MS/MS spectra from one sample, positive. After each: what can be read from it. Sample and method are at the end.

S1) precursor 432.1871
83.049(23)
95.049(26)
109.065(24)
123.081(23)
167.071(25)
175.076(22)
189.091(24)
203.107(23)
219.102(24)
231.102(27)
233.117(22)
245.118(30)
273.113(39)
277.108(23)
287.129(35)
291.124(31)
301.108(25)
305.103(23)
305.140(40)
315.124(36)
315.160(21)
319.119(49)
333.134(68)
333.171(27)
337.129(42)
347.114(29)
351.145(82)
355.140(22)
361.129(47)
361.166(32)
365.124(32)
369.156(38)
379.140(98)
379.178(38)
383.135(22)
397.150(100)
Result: Ion C19H30NO10+, likely [M+NH4]+ of C19H26O10; structure open. Observed at 293 s.
Fragment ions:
- 83.049 C5H7O+
- 95.049 C6H7O+
- 109.065 C7H9O+
- 123.081 C8H11O+
- 167.071 C9H11O3+
- 175.076 C11H11O2+
- 189.091 C12H13O2+
- 203.107 C13H15O2+
- 219.102 C13H15O3+
- 231.102 C14H15O3+
- 233.117 C14H17O3+
- 273.113 C16H17O4+
- 301.108 C17H17O5+
- 305.103 C16H17O6+
- 305.140 C17H21O5+
- 315.124 C18H19O5+
- 319.119 C17H19O6+
- 333.134 C18H21O6+ loss of CH9NO4
- 337.129 C17H21O7+ loss of C2H9NO3
- 347.114 C18H19O7+ loss of CH11NO3
- 361.129 C19H21O7+ loss of H9NO3
- 365.124 C18H21O8+ loss of CH9NO2
- 369.156 C18H25O8+ loss of CH5NO2
- 379.140 C19H23O8+ loss of 2 H2O + NH3
- 383.135 C18H23O9+ loss of CH7NO
- 397.150 C19H25O9+ loss of H2O + NH3

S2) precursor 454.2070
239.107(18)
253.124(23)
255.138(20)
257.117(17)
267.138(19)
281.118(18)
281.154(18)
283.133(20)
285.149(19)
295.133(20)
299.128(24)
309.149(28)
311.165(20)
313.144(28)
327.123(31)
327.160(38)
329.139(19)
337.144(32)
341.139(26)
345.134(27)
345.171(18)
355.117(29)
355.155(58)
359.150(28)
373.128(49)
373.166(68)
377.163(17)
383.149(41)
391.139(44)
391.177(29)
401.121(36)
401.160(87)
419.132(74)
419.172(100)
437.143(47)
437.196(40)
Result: Ion C22H32NO9+, likely [M+NH4]+ of C22H28O9; structure open. Likely class: Prenol lipids. Observed at 293 s.
Fragment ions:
- 239.107 C16H15O2+
- 255.138 C17H19O2+
- 257.117 C16H17O3+
- 281.154 C19H21O2+
- 285.149 C18H21O3+
- 295.133 C19H19O3+
- 309.149 C20H21O3+
- 311.165 C20H23O3+
- 313.144 C19H21O4+
- 327.123 C19H19O5+
- 327.160 C20H23O4+
- 329.139 C19H21O5+
- 337.144 C21H21O4+
- 341.139 C20H21O5+
- 345.134 C19H21O6+
- 345.171 C20H25O5+
- 355.117 C20H19O6+ loss of C2H13NO3
- 355.155 C21H23O5+ loss of CH9NO4
- 359.150 C20H23O6+ loss of C2H9NO3
- 373.128 C20H21O7+ loss of C2H11NO2
- 373.166 C21H25O6+ loss of CH7NO3
- 383.149 C22H23O6+ loss of H9NO3
- 391.139 C20H23O8+ loss of C2H9NO
- 391.177 C21H27O7+ loss of CH5NO2
- 401.160 C22H25O7+ loss of 2 H2O + NH3
- 419.172 C22H27O8+ loss of H2O + NH3

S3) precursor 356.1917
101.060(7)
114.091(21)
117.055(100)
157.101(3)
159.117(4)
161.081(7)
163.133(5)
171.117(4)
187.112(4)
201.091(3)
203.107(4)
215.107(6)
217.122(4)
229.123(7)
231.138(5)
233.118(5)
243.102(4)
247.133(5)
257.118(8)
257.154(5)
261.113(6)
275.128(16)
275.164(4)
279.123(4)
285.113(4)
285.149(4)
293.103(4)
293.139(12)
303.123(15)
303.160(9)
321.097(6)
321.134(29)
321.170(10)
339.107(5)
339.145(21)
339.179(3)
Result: The ion is C14H30NO9+. Observed at 293 s.
Fragment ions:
- 101.060 C5H9O2+
- 117.055 C5H9O3+
- 161.081 C7H13O4+
- 163.133 C8H19O3+
- 187.112 C13H15O+

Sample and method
Source given for the study: environmental samples
Mass spectrometer: Q Exactive
Preparation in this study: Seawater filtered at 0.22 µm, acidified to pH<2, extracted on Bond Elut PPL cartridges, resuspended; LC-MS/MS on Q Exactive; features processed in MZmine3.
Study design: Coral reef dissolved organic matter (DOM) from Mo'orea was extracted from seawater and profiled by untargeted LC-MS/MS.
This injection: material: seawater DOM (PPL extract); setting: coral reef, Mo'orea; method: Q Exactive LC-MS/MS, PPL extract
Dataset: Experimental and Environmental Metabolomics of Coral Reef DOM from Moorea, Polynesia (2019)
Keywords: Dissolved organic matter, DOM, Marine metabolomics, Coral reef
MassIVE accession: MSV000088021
